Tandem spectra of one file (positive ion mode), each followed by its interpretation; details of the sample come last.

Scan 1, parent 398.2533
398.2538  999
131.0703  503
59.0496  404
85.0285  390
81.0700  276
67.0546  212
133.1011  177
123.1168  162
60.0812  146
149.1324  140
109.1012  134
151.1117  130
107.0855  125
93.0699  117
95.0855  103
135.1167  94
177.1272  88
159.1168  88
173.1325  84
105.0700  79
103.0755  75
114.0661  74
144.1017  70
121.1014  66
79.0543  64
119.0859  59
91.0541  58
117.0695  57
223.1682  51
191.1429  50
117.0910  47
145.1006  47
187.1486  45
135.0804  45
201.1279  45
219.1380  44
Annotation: CAR 14:3;O2, C21H35NO6, [M+H]+; acylcarnitine by its class-specific fragments. Only the carbons, unsaturation and extra oxygens of the chain are known. Elutes at 3.9 min.
Peak formulas, by exact mass: 59.0496 C3H7O+; 60.0812 C3H10N+; 67.0546 C5H7+; 79.0543 C6H7+; 81.0700 C6H9+; 85.0285 C4H5O2+; 91.0541 C7H7+; 93.0699 C7H9+; 95.0855 C7H11+; 103.0755 C5H11O2+; 105.0700 C8H9+; 107.0855 C8H11+; 109.1012 C8H13+; 117.0695 C9H9+; 117.0910 C6H13O2+; 119.0859 C9H11+; 121.1014 C9H13+; 123.1168 C9H15+; 131.0703 C6H11O3+; 133.1011 C10H13+; 135.0804 C9H11O+; 135.1167 C10H15+; 144.1017 C7H14NO2+; 145.1006 C11H13+; 149.1324 C11H17+; 151.1117 C10H15O+; 159.1168 C12H15+; 173.1325 C13H17+; 177.1272 C12H17O+; 187.1486 C14H19+; 191.1429 C13H19O+; 201.1279 C14H17O+; 219.1380 C14H19O2+; 398.2538 C21H36NO6+ precursor

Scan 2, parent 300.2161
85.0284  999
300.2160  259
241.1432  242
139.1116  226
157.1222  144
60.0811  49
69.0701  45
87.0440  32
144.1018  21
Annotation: acylcarnitine; CAR 9:1; C16H29NO4; [M+H]+. Double-bond position and branching are not determined. Elutes at 4.0 min.
Peak formulas, by exact mass: 60.0811 C3H10N+; 69.0701 C5H9+; 85.0284 C4H5O2+; 139.1116 C9H15O+; 157.1222 C9H17O2+; 241.1432 C13H21O4+ (C3H9N lost); 300.2160 C16H30NO4+ precursor

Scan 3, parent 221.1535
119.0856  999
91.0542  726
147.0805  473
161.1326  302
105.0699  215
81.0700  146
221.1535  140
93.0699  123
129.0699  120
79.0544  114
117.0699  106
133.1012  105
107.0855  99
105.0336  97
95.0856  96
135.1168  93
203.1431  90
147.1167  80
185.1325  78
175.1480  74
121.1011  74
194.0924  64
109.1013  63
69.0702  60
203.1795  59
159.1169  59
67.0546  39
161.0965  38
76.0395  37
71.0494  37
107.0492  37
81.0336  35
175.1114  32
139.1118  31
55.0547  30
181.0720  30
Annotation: The ion is C14H21O2+. Elutes at 3.9 min.
Peak formulas, by exact mass: 69.0702 C5H9+; 79.0544 C6H7+; 81.0700 C6H9+; 91.0542 C7H7+; 93.0699 C7H9+; 95.0856 C7H11+; 105.0336 C7H5O+; 105.0699 C8H9+; 107.0855 C8H11+; 109.1013 C8H13+; 117.0699 C9H9+; 119.0856 C9H11+; 121.1011 C9H13+; 133.1012 C10H13+ (C4H8O2 lost); 135.1168 C10H15+ (C4H6O2 lost); 147.0805 C10H11O+ (C4H10O lost); 147.1167 C11H15+ (C3H6O2 lost); 159.1169 C12H15+ (C2H6O2 lost); 161.1326 C12H17+ (C2H4O2 lost); 175.1480 C13H19+ (CH2O2 lost); 185.1325 C14H17+ (2 H2O lost); 203.1431 C14H19O+ (H2O lost); 221.1535 C14H21O2+ precursor

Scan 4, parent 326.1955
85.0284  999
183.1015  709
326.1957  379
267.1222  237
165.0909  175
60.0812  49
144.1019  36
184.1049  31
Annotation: Lipid: CAR 10:3;O (C17H27NO5, [M+H]+). Elutes at 4.0 min.
Peak formulas, by exact mass: 60.0812 C3H10N+; 85.0284 C4H5O2+; 165.0909 C10H13O2+; 183.1015 C10H15O3+; 267.1222 C14H19O5+ (C3H9N lost); 326.1957 C17H28NO5+ precursor

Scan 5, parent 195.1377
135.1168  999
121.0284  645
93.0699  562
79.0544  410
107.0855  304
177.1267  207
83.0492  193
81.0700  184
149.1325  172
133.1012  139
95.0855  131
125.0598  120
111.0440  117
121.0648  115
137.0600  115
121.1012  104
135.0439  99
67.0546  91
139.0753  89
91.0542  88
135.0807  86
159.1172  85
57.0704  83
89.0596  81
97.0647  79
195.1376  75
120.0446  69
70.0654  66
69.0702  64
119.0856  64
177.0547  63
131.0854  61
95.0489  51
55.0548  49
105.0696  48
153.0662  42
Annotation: The ion is C12H19O2+. May be an in-source fragment. Elutes at 3.9 min.
Peak formulas, by exact mass: 55.0548 C4H7+; 57.0704 C4H9+; 67.0546 C5H7+; 69.0702 C5H9+; 79.0544 C6H7+; 81.0700 C6H9+; 83.0492 C5H7O+; 91.0542 C7H7+; 93.0699 C7H9+; 95.0489 C6H7O+; 95.0855 C7H11+; 97.0647 C6H9O+ (C6H10O lost); 105.0696 C8H9+ (C4H10O2 lost); 107.0855 C8H11+ (C4H8O2 lost); 111.0440 C6H7O2+ (C6H12 lost); 119.0856 C9H11+ (C3H8O2 lost); 121.0648 C8H9O+ (C4H10O lost); 121.1012 C9H13+ (C3H6O2 lost); 125.0598 C7H9O2+ (C5H10 lost); 131.0854 C10H11+ (C2H8O2 lost); 133.1012 C10H13+ (C2H6O2 lost); 135.0807 C9H11O+ (C3H8O lost); 135.1168 C10H15+ (C2H4O2 lost); 137.0600 C8H9O2+ (C4H10 lost); 139.0753 C8H11O2+ (C4H8 lost); 149.1325 C11H17+ (CH2O2 lost); 159.1172 C12H15+ (2 H2O lost); 177.1267 C12H17O+ (H2O lost); 195.1376 C12H19O2+ precursor

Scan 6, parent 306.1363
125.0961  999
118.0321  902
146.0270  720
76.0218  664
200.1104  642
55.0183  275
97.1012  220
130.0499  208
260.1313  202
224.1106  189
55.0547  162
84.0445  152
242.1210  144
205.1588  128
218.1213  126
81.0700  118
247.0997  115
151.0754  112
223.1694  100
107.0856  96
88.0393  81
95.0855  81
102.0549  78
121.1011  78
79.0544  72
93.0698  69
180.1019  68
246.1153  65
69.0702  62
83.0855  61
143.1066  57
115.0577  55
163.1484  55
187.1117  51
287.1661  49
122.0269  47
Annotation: C13H24NO5S+; most likely C13H23NO5S as [M+H]+. No structure assigned. Class: Carboxylic acids and derivatives. Elutes at 3.9 min.
Peak formulas, by exact mass: 55.0183 C3H3O+; 55.0547 C4H7+; 69.0702 C5H9+; 76.0218 C2H6NS+; 79.0544 C6H7+; 81.0700 C6H9+; 83.0855 C6H11+; 84.0445 C4H6NO+; 88.0393 C3H6NO2+; 93.0698 C7H9+; 95.0855 C7H11+; 97.1012 C7H13+; 102.0549 C4H8NO2+; 107.0856 C8H11+; 115.0577 C6H11S+; 118.0321 C4H8NOS+; 121.1011 C9H13+; 122.0269 C3H8NO2S+; 125.0961 C8H13O+; 130.0499 C5H8NO3+; 143.1066 C8H15O2+; 146.0270 C5H8NO2S+; 151.0754 C9H11O2+; 163.1484 C12H19+; 180.1019 C10H14NO2+; 200.1104 C10H18NOS+; 218.1213 C10H20NO2S+ (C3H4O3 lost); 224.1106 C12H18NOS+ (CH6O4 lost); 242.1210 C12H20NO2S+ (CH2O2 + H2O lost); 246.1153 C11H20NO3S+ (C2H4O2 lost); 247.0997 C11H19O4S+ (C2H5NO lost); 260.1313 C12H22NO3S+ (CH2O2 lost)

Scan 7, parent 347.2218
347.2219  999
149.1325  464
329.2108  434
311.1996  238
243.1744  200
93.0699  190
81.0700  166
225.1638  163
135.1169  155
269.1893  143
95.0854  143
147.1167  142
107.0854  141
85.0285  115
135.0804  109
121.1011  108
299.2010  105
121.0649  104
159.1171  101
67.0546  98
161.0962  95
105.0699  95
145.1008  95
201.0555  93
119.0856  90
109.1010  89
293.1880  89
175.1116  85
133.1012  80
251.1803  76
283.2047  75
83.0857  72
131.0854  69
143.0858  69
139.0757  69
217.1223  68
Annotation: The ion is C21H31O4+. Class: Steroids and steroid derivatives. Elutes at 3.8 min.
Peak formulas, by exact mass: 67.0546 C5H7+; 81.0700 C6H9+; 83.0857 C6H11+; 85.0285 C4H5O2+; 93.0699 C7H9+; 95.0854 C7H11+; 105.0699 C8H9+; 107.0854 C8H11+; 109.1010 C8H13+; 119.0856 C9H11+; 121.0649 C8H9O+; 121.1011 C9H13+; 131.0854 C10H11+; 133.1012 C10H13+; 135.0804 C9H11O+; 135.1169 C10H15+; 139.0757 C8H11O2+; 143.0858 C11H11+; 145.1008 C11H13+; 147.1167 C11H15+; 149.1325 C11H17+; 159.1171 C12H15+; 161.0962 C11H13O+; 175.1116 C12H15O+; 217.1223 C14H17O2+; 225.1638 C17H21+; 243.1744 C17H23O+; 251.1803 C19H23+ (C2H8O4 lost); 269.1893 C19H25O+ (C2H6O3 lost); 283.2047 C20H27O+ (CH2O2 + H2O lost); 299.2010 C20H27O2+ (CH4O2 lost); 311.1996 C21H27O2+ (2 H2O lost); 329.2108 C21H29O3+ (H2O lost); 347.2219 C21H31O4+ precursor

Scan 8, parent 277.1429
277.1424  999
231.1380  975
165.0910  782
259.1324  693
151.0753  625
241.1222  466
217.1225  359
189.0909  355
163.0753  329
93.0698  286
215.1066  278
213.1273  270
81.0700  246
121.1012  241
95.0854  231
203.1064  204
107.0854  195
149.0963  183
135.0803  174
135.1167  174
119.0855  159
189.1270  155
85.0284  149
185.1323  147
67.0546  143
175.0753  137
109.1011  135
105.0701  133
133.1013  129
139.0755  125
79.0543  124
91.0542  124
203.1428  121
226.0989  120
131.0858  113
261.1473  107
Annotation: The ion is C16H21O4+. Elutes at 3.9 min.
Peak formulas, by exact mass: 67.0546 C5H7+; 79.0543 C6H7+; 81.0700 C6H9+; 85.0284 C4H5O2+; 91.0542 C7H7+; 93.0698 C7H9+; 95.0854 C7H11+; 105.0701 C8H9+; 107.0854 C8H11+; 109.1011 C8H13+; 119.0855 C9H11+; 121.1012 C9H13+; 131.0858 C10H11+; 133.1013 C10H13+; 135.0803 C9H11O+; 135.1167 C10H15+; 139.0755 C8H11O2+; 149.0963 C10H13O+; 151.0753 C9H11O2+; 163.0753 C10H11O2+; 165.0910 C10H13O2+; 175.0753 C11H11O2+; 185.1323 C14H17+ (C2H4O4 lost); 189.0909 C12H13O2+ (C4H8O2 lost); 189.1270 C13H17O+ (C3H4O3 lost); 203.1064 C13H15O2+ (C3H6O2 lost); 203.1428 C14H19O+ (C2H2O3 lost); 213.1273 C15H17O+ (CH2O2 + H2O lost); 215.1066 C14H15O2+ (C2H6O2 lost); 217.1225 C14H17O2+ (C2H4O2 lost); 226.0989 C15H14O2+•; 231.1380 C15H19O2+ (CH2O2 lost); 241.1222 C16H17O2+ (2 H2O lost); 259.1324 C16H19O3+ (H2O lost); 277.1424 C16H21O4+ precursor

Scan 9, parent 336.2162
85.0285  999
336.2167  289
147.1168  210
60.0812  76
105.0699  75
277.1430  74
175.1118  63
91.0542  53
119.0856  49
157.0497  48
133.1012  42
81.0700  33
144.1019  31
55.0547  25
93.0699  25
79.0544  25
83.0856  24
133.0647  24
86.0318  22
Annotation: The ion is C19H30NO4+. Class: Fatty Acyls. Elutes at 4.0 min.
Peak formulas, by exact mass: 60.0812 C3H10N+; 85.0285 C4H5O2+; 91.0542 C7H7+; 105.0699 C8H9+; 119.0856 C9H11+; 133.1012 C10H13+; 147.1168 C11H15+; 157.0497 C7H9O4+; 175.1118 C12H15O+; 277.1430 C16H21O4+ (C3H9N lost); 336.2167 C19H30NO4+ precursor

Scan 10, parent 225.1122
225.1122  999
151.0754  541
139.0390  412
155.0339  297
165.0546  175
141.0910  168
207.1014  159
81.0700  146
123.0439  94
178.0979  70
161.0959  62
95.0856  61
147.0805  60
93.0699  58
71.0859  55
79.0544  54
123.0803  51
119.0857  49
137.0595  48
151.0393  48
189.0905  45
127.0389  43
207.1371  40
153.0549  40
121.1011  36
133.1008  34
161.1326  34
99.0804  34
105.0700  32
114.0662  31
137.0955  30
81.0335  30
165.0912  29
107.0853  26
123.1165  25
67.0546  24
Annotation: The ion is C12H17O4+. Class: Organooxygen compounds. Elutes at 3.9 min.
Peak formulas, by exact mass: 67.0546 C5H7+; 71.0859 C5H11+; 79.0544 C6H7+; 81.0335 C5H5O+; 81.0700 C6H9+; 93.0699 C7H9+; 95.0856 C7H11+; 99.0804 C6H11O+; 105.0700 C8H9+; 107.0853 C8H11+; 119.0857 C9H11+; 121.1011 C9H13+; 123.0439 C7H7O2+; 123.0803 C8H11O+; 123.1165 C9H15+; 127.0389 C6H7O3+ (C6H10O lost); 133.1008 C10H13+ (C2H4O4 lost); 137.0595 C8H9O2+ (C4H8O2 lost); 137.0955 C9H13O+ (C3H4O3 lost); 139.0390 C7H7O3+ (C5H10O lost); 141.0910 C8H13O2+ (C4H4O2 lost); 147.0805 C10H11O+ (C2H6O3 lost); 151.0393 C8H7O3+ (C4H10O lost); 151.0754 C9H11O2+ (C3H6O2 lost); 153.0549 C8H9O3+ (C4H8O lost); 155.0339 C7H7O4+ (C5H10 lost); 161.0959 C11H13O+ (CH2O2 + H2O lost); 165.0546 C9H9O3+ (C3H8O lost); 165.0912 C10H13O2+ (C2H4O2 lost); 178.0979 C11H14O2+•; 189.0905 C12H13O2+ (2 H2O lost); 207.1014 C12H15O3+ (H2O lost); 225.1122 C12H17O4+ precursor

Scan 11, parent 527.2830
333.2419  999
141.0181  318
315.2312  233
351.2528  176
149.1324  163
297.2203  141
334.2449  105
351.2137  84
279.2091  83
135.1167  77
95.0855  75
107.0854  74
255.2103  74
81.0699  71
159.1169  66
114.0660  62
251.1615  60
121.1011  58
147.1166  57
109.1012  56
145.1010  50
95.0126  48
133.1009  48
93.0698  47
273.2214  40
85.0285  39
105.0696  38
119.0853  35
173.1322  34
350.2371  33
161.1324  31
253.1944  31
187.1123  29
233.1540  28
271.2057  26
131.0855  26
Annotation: C27H43O10+; most likely C27H42O10 as [M+H]+. No structure assigned. Class: Steroids and steroid derivatives. Elutes at 4.0 min.
Candidates for C27H42O10 [M+H]+, with the chance of each: CC12CC(=O)C3C(CCC4CC(OC5OC(C(=O)O)C(O)C(O)C5O)CCC43C)C1CCC2C(O)CO (0.08); CC12CCC(O)CC1CCC1C2CCC2(C)C1CCC2(O)C(=O)COC1OC(C(=O)O)C(O)C(O)C1O (0.04); not listed (0.88)
Peak formulas, by exact mass: 81.0699 C6H9+; 93.0698 C7H9+; 95.0126 C5H3O2+; 95.0855 C7H11+; 107.0854 C8H11+; 109.1012 C8H13+; 121.1011 C9H13+; 133.1009 C10H13+; 135.1167 C10H15+; 141.0181 C6H5O4+; 145.1010 C11H13+; 147.1166 C11H15+; 149.1324 C11H17+; 159.1169 C12H15+; 255.2103 C19H27+; 273.2214 C19H29O+; 297.2203 C21H29O+; 315.2312 C21H31O2+; 333.2419 C21H33O3+; 351.2528 C21H35O4+

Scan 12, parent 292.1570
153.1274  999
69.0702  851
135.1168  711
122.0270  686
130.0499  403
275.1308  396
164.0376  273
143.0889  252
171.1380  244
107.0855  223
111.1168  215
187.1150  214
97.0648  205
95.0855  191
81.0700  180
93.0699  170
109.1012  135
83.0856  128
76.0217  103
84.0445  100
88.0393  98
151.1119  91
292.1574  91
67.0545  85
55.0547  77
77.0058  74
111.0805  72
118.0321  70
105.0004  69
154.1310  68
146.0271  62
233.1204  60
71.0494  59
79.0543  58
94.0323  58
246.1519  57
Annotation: The ion is C13H26NO4S+. Class: Carboxylic acids and derivatives. Elutes at 3.9 min.
Peak formulas, by exact mass: 55.0547 C4H7+; 67.0545 C5H7+; 69.0702 C5H9+; 71.0494 C4H7O+; 76.0217 C2H6NS+; 77.0058 C2H5OS+; 79.0543 C6H7+; 81.0700 C6H9+; 83.0856 C6H11+; 84.0445 C4H6NO+; 88.0393 C3H6NO2+; 93.0699 C7H9+; 94.0323 C2H8NOS+; 95.0855 C7H11+; 97.0648 C6H9O+; 105.0004 C3H5O2S+; 107.0855 C8H11+; 109.1012 C8H13+; 111.0805 C7H11O+; 111.1168 C8H15+; 118.0321 C4H8NOS+; 122.0270 C3H8NO2S+; 130.0499 C5H8NO3+; 135.1168 C10H15+; 143.0889 C8H15S+; 146.0271 C5H8NO2S+; 151.1119 C10H15O+; 153.1274 C10H17O+; 164.0376 C5H10NO3S+; 171.1380 C10H19O2+; 187.1150 C10H19OS+; 233.1204 C11H21O3S+ (C2H5NO lost); 246.1519 C12H24NO2S+ (CH2O2 lost); 275.1308 C13H23O4S+ (NH3 lost); 292.1574 C13H26NO4S+ precursor

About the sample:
Sample origin: Homo sapiens
Acquired on: Q Exactive
Preparation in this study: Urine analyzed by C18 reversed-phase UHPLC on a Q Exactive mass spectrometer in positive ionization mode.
Clinical group: type 1 diabetes
Method: C18 RP-UHPLC positive mode, Q Exactive
Material: urine
Project: SEED Grants - - Urine
